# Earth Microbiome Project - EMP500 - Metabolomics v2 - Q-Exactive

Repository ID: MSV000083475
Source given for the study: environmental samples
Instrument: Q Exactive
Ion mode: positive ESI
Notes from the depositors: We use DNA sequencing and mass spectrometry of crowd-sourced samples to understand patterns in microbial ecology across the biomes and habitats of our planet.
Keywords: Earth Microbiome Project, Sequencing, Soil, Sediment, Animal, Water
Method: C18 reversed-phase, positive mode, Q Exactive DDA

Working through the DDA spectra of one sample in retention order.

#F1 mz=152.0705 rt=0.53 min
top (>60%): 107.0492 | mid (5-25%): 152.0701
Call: Composition C8H10NO2+; not identified further. Estimated probability 1.00.

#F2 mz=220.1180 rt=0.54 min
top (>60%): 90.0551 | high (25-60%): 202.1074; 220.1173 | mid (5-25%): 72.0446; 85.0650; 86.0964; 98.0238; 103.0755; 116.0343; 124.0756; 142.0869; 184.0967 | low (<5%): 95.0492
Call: C9H17NO5, seen as [M+H]+. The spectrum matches pantothenic acid, CC(C)(CO)C(O)C(=O)NCCC(=O)O (MSI level 2). Belongs to Organic oxygen compounds > Organooxygen compounds.

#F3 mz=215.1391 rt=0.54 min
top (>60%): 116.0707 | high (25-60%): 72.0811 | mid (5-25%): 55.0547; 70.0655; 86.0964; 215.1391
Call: Putatively Valylproline (C10H18N2O3, [M+H]+): CC(C)C(N)C(=O)N1CCCC1C(=O)O. (Carboxylic acids and derivatives)

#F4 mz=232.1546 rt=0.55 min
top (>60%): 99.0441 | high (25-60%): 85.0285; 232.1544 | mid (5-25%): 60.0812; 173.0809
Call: Fragments are those of a acylcarnitine. Mass fits CAR 4:0, C11H21NO4, as [M+H]+. Branching and the place of the chain on the backbone are not determined.

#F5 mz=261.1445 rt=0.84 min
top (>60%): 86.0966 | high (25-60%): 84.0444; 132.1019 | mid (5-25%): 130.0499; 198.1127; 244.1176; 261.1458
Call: gamma-Glutamylleucine, C11H20N2O5, [M+H]+, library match (level 2). SMILES CC(C)CC(N=C(O)CCC(N)C(=O)O)C(=O)O Stereochemistry is not determined. (Organic acids and derivatives / Carboxylic acids and derivatives)

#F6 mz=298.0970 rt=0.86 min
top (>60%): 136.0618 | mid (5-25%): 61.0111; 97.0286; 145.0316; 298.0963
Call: Putatively 5'-methylthioadenosine (C11H15N5O3S, [M+H]+): CSCC1OC(n2cnc3c(N)ncnc32)C(O)C1O. Compound class: 5-deoxyribonucleosides.

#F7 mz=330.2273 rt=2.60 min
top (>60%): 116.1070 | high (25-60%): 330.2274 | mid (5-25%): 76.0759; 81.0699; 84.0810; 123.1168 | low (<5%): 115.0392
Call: Likely formula C17H31NO5 ([M+H]+, ion C17H32NO5+). Class: Fatty Acyls. Estimated probability 0.97.
Chance of each structure for C17H31NO5 [M+H]+: COCCN1C(C)(C)CC(OC(=O)CCCC(=O)O)CC1(C)C (in silico), p=9% | COCCN1C(C)(C)CC(OC(=O)CCC(=O)OC)CC1(C)C (in silico), p=6% | not listed, p=85%

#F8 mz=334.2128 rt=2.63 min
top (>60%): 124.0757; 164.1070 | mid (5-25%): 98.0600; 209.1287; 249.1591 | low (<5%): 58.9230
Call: Likely formula C18H27N3O3 ([M+H]+, ion C18H28N3O3+). Estimated probability 0.92.
Chance of each structure for C18H27N3O3 [M+H]+: O=C1CCCN1C=CCC(CCN1CCCC1=O)N1CCCC1=O (in silico), p=7% | O=C1CCCN1C1CC(N2CCCC2=O)CC(N2CCCC2=O)C1 (in silico), p=3% | not listed, p=90%

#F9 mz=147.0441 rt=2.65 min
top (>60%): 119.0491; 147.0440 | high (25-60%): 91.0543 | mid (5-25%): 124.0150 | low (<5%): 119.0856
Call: Composition C9H7O2+; not identified further. Estimated probability 1.00.

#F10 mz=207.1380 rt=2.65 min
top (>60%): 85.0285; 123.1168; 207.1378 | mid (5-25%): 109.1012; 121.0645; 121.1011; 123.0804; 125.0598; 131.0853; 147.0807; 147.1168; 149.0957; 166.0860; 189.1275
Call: Composition C13H19O2+; not identified further. Estimated probability 1.00.

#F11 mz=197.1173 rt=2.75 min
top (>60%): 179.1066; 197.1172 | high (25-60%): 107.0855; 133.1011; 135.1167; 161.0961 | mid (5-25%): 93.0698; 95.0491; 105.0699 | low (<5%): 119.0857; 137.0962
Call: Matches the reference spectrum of Loliolide. Formula C11H16O3, ion [M+H]+, structure C1=C2C(C)(C)CC(O)CC2(C)OC1=O. Class: Organoheterocyclic compounds / Benzofurans.

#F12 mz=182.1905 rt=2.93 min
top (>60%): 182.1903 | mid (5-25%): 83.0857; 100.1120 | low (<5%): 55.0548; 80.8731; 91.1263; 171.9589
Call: Composition C12H24N+; not identified further. Class: Organonitrogen compounds. Estimated probability 1.00.

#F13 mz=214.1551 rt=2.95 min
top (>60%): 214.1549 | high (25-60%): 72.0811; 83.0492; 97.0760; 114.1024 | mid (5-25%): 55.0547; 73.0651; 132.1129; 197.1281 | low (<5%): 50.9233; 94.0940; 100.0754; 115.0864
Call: Likely formula C10H19N3O2 ([M+H]+, ion C10H20N3O2+). Estimated probability 0.99.
Chance of each structure for C10H19N3O2 [M+H]+: CC=C(C)C(=O)OCCCCNC(=N)N (in silico), p=19% | not listed, p=81%

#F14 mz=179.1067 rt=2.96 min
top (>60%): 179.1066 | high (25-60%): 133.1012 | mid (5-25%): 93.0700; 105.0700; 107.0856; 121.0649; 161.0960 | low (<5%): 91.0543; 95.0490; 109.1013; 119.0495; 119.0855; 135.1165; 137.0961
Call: Composition C11H15O2+; not identified further. Estimated probability 1.00.

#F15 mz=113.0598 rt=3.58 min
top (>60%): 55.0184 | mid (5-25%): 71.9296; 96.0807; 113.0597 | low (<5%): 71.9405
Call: Composition C6H9O2+; not identified further. Estimated probability 0.99.

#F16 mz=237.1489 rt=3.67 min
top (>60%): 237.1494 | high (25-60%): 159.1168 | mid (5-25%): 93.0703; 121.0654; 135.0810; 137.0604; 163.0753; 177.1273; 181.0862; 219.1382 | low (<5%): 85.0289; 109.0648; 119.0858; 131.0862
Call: Composition C14H21O3+; not identified further. Estimated probability 1.00.

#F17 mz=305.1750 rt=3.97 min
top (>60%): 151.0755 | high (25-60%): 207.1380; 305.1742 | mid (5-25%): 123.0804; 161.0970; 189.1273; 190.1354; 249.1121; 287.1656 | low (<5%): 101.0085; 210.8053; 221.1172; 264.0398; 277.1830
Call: Composition C18H25O4+; not identified further. Estimated probability 0.99.

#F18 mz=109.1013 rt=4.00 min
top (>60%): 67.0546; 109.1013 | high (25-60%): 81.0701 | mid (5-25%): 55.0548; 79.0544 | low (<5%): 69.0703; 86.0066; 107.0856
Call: Composition C8H13+; not identified further. Estimated probability 1.00.

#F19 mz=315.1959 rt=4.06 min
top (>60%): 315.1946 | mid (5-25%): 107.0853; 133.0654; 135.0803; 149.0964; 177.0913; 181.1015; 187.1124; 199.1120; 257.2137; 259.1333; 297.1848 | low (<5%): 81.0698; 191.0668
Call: Composition C20H27O3+; not identified further. Estimated probability 1.00.

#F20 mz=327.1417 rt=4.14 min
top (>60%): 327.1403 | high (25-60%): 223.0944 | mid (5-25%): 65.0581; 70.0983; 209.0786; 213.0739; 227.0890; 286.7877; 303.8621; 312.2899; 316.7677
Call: Likely formula C14H24O7 ([M+Na]+, ion C14H24NaO7+). Estimated probability 0.92.

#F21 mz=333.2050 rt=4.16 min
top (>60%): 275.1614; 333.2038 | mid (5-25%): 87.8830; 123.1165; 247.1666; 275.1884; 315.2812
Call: No confident match or formula.

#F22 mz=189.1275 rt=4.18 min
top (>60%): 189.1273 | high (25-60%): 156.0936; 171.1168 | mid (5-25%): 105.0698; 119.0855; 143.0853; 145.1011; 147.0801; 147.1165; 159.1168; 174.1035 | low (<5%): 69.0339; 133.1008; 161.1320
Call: Composition C13H17O+; not identified further. Estimated probability 1.00.

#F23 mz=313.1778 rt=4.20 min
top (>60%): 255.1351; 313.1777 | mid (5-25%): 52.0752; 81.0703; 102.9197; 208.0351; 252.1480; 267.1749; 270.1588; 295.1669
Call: Composition C18H26NaO3+; not identified further. This ion alone may not settle the call. Estimated probability 0.93.

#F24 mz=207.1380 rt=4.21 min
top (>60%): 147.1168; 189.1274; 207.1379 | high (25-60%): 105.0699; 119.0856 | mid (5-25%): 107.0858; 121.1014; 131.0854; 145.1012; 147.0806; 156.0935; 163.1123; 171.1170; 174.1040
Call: Likely formula C13H18O2 ([M+H]+, ion C13H19O2+). Estimated probability 0.77.
Chance of each structure for C13H18O2 [M+H]+: CC1=CCC2(O1)C(C)=CC(=O)CC2(C)C, p=5% | 4-Oxo-b-ionone, CC(=O)C=CC1=C(C)C(=O)CCC1(C)C, p=5% | 3,5,5-trimethyl-4-[(E)-3-oxobut-1-enyl]cyclohex-2-en-1-one, CC(=O)C=CC1C(C)=CC(=O)CC1(C)C, p=5% | C=C1C=CCC(C)(C)C1(O)C=CC(C)=O, p=3% | not listed, p=82%

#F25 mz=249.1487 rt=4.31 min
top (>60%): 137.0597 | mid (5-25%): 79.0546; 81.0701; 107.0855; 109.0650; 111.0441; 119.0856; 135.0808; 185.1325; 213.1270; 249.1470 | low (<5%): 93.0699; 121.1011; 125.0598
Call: Likely formula C15H20O3 ([M+H]+, ion C15H21O3+). Estimated probability 0.79.

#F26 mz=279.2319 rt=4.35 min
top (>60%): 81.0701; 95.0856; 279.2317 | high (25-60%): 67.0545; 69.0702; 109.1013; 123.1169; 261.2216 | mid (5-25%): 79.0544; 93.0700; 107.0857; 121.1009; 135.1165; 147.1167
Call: Composition C18H31O2+; not identified further. Class: Fatty Acyls. Estimated probability 1.00.

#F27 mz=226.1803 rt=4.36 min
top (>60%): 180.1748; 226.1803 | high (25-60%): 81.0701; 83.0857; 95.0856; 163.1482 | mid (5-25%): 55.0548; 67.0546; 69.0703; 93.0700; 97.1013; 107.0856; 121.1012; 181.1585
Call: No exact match. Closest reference: FA 13:1;O2 ([M+H-H2O]+ 227.1642), shifted by -0.9840 (+HN -O). (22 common, 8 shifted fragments) That gives C13H24NO2+. Probably O replaced by NH (such as acid to amide); the site is not known. The scaffold is a hypothesis.

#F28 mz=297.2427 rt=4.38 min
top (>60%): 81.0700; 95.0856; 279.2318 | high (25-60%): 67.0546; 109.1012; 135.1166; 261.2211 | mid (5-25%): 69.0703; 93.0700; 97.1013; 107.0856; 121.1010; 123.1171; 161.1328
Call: Composition C18H33O3+; not identified further. Estimated probability 1.00.

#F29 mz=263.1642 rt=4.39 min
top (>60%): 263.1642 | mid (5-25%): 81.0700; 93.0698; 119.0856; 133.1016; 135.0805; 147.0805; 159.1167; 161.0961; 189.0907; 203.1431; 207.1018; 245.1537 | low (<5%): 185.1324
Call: Composition C16H23O3+; not identified further. Estimated probability 1.00.

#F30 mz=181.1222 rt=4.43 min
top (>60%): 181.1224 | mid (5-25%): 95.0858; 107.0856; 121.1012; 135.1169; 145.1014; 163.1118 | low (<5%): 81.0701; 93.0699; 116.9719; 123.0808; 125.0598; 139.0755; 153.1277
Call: [M+H]+ of Dihydroactinidiolide (C11H16O2); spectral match. CC1(C)CCCC2(C)OC(=O)C=C12. (Organoheterocyclic compounds > Benzofurans)
